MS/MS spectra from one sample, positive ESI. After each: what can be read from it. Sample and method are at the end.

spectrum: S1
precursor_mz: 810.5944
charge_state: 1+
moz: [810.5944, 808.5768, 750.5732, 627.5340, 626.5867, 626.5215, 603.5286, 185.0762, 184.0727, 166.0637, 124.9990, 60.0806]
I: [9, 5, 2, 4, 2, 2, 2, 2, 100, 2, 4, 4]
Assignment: C46H85NO8P+; most likely C46H84NO8P as [M+H]+. No structure assigned. Class: Glycerophospholipids. It comes off at 13.8 min. CE 20.

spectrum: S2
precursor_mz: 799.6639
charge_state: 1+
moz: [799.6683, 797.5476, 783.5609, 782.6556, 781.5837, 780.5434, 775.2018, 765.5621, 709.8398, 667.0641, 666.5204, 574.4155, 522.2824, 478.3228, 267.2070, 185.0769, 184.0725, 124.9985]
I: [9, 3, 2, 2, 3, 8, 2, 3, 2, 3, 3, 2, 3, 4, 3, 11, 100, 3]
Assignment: Lipid: SM 41:2;O2 (C46H91N2O6P, [M+H]+). It comes off at 13.8 min. CE 20.

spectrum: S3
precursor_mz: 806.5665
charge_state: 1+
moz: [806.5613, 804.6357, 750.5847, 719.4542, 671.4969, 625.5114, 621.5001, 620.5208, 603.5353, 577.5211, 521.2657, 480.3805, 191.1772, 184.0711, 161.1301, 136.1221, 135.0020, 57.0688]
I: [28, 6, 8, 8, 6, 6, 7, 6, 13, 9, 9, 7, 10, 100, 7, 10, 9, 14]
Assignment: [M+H]+ of PC 38:6, C46H80NO8P (rule-based lipid annotation). Sum composition; the individual chains are not resolved. It comes off at 13.8 min. CE 20.

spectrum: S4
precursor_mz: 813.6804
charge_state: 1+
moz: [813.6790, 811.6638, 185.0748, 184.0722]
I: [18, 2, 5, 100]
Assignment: SM 42:2;O2, C47H93N2O6P, [M+H]+; sphingomyelin by its class-specific fragments. Sum composition; the individual chains are not resolved. It comes off at 13.8 min. CE 20.

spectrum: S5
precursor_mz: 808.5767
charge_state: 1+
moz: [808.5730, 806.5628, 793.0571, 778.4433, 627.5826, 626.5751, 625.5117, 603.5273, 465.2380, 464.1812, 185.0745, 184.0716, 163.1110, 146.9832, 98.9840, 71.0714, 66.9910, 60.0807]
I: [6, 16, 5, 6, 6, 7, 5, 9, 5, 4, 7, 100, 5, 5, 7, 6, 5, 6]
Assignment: The ion is C44H84NNaO8P+. Class: Glycerophospholipids. This ion alone may not settle the call. It comes off at 13.8 min. CE 20.

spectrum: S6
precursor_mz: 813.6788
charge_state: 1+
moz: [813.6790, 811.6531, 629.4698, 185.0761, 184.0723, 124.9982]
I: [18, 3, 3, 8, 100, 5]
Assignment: [M+H]+ of SM 42:2;O2, C47H93N2O6P (rule-based lipid annotation). Only the total of carbons and double bonds is known. It comes off at 13.8 min. CE 20.

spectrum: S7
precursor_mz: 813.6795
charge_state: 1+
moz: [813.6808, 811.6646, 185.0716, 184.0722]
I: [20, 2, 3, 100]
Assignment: Fragments are those of a sphingomyelin. Mass fits SM 42:2;O2, C47H93N2O6P, as [M+H]+. It comes off at 13.8 min. CE 20.

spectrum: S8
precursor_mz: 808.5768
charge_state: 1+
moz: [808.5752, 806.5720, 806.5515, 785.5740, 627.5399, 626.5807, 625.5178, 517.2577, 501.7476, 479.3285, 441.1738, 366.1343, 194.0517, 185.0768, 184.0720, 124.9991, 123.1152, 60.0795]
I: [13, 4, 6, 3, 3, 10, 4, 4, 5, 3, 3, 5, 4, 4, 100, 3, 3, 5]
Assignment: The ion is C44H84NNaO8P+. Class: Glycerophospholipids. This ion alone may not settle the call. It comes off at 13.8 min. CE 20.

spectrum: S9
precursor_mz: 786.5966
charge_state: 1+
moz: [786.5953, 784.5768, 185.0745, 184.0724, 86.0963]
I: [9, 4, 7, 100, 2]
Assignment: PC 36:2, C44H84NO8P, [M+H]+; phosphatidylcholine by its class-specific fragments. It comes off at 13.9 min. CE 20.

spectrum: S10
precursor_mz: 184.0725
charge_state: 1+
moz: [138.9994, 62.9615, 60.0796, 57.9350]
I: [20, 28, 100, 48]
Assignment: The ion is C5H15NO4P+. Possibly formed in the source. It comes off at 13.9 min. CE 20.

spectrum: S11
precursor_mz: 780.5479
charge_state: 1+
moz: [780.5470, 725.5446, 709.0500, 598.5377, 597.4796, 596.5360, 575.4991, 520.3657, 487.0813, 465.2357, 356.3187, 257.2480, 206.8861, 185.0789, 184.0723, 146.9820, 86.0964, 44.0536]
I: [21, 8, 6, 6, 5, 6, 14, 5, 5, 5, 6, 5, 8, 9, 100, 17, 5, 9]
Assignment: The ion is C42H80NNaO8P+. This ion alone may not settle the call. It comes off at 13.9 min. CE 20.

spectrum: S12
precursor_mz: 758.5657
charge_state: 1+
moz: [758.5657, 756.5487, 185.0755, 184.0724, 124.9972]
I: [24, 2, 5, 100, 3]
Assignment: Level 3: PC 34:2 | C42H80NO8P | [M+H]+. It comes off at 13.9 min. CE 20.

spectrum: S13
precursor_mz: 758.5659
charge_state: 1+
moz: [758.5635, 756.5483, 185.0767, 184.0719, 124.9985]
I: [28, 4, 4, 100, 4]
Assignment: Lipid: PC 34:2 (C42H80NO8P, [M+H]+). It comes off at 13.9 min. CE 20.

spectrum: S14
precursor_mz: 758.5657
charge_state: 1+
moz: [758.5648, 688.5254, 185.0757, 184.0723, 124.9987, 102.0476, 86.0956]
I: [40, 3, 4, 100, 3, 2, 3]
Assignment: phosphatidylcholine; PC 34:2; C42H80NO8P; [M+H]+. It comes off at 13.9 min. CE 20.

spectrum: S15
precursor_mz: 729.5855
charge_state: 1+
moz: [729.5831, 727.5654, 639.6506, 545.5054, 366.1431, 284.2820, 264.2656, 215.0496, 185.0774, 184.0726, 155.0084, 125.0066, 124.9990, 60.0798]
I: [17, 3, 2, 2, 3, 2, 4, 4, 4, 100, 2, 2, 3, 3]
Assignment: SM 36:2;O2, C41H81N2O6P, [M+H]+; sphingomyelin by its class-specific fragments. It comes off at 13.9 min. CE 20.

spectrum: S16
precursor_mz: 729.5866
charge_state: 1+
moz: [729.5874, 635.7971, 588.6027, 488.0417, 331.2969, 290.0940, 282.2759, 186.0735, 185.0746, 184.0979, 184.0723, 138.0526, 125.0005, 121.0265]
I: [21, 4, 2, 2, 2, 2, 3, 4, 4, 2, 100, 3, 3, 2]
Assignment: Level 3: SM 36:2;O2 | C41H81N2O6P | [M+H]+. It comes off at 13.9 min. CE 20.

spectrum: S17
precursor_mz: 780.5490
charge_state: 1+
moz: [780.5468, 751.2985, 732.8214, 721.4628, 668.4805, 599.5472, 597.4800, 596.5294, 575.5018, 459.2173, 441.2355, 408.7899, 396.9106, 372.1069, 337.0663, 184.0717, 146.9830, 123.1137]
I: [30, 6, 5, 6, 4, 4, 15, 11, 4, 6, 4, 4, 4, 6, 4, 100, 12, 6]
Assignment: The ion is C42H80NNaO8P+. Class: Glycerophospholipids. This ion alone may not settle the call. It comes off at 13.9 min. CE 20.

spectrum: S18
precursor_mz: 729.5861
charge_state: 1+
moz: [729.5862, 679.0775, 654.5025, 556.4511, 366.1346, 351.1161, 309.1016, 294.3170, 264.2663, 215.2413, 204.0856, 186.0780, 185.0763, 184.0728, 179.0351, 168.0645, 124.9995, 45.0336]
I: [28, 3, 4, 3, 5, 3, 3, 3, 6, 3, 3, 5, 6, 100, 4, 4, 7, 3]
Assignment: Fragments are those of a sphingomyelin. Mass fits SM 36:2;O2, C41H81N2O6P, as [M+H]+. It comes off at 13.9 min. CE 20.

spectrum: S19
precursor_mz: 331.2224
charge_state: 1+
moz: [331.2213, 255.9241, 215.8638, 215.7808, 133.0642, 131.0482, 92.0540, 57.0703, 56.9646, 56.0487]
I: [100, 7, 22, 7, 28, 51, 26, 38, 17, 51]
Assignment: No confident match or formula. It comes off at 13.9 min. CE 20.

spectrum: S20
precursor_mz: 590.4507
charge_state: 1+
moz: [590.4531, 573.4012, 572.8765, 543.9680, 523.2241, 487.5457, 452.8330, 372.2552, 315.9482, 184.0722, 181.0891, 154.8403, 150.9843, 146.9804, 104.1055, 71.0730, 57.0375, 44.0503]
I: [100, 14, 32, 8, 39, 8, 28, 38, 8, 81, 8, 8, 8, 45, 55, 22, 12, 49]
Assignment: Unassigned. It comes off at 14.0 min. CE 20.

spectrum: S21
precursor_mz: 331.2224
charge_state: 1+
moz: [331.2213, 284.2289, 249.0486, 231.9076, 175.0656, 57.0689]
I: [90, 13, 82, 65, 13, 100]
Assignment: Unassigned. It comes off at 14.0 min. CE 20.

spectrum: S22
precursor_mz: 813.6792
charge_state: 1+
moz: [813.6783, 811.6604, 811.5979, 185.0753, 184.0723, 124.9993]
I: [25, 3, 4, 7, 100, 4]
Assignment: [M+H]+ of SM 42:2;O2, C47H93N2O6P (rule-based lipid annotation). It comes off at 14.0 min. CE 20.

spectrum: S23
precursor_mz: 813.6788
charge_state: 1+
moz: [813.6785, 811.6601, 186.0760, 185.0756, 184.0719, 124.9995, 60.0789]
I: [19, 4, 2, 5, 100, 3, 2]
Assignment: sphingomyelin; SM 42:2;O2; C47H93N2O6P; [M+H]+. Sum composition; the individual chains are not resolved. It comes off at 14.0 min. CE 20.

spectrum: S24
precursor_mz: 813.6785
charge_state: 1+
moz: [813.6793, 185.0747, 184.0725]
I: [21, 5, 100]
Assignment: sphingomyelin; SM 42:2;O2; C47H93N2O6P; [M+H]+. It comes off at 14.0 min. CE 20.

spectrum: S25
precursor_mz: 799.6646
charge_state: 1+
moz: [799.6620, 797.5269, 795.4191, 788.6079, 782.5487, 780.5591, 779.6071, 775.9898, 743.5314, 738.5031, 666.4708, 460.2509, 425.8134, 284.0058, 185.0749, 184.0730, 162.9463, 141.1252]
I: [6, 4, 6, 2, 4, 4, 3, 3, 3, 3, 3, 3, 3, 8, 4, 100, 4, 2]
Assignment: sphingomyelin; SM 41:2;O2; C46H91N2O6P; [M+H]+. It comes off at 14.1 min. CE 20.

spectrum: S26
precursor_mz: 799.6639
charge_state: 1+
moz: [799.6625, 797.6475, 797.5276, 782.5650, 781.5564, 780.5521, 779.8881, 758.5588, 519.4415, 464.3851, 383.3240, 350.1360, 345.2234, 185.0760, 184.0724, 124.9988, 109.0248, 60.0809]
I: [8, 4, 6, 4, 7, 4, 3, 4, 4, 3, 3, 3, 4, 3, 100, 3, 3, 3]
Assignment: sphingomyelin; SM 41:2;O2; C46H91N2O6P; [M+H]+. It comes off at 14.1 min. CE 20.

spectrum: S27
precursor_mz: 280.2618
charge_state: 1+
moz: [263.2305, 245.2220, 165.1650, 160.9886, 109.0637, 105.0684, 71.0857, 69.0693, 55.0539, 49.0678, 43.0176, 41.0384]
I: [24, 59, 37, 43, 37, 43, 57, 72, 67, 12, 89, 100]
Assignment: The ion is C18H34NO+. It comes off at 14.1 min. CE 20.

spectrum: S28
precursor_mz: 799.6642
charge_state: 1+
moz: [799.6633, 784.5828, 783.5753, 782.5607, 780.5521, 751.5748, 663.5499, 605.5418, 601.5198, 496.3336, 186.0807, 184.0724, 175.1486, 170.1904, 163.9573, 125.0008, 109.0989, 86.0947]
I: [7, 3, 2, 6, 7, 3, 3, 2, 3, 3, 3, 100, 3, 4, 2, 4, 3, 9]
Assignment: Lipid: SM 41:2;O2 (C46H91N2O6P, [M+H]+). Only the total of carbons and double bonds is known. It comes off at 14.1 min. CE 20.

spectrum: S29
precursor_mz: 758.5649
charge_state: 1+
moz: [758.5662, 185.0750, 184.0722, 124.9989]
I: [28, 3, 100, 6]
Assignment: Lipid: PC 34:2 (C42H80NO8P, [M+H]+). It comes off at 14.1 min. CE 20.

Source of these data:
Species: Homo sapiens
Instrument: Bruker TIMS tof MS
Preparation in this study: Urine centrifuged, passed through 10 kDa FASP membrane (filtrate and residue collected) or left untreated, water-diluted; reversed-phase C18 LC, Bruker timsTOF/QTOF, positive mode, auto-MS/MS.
Extract: FASP residue (concentrate)
Material: urine
Sample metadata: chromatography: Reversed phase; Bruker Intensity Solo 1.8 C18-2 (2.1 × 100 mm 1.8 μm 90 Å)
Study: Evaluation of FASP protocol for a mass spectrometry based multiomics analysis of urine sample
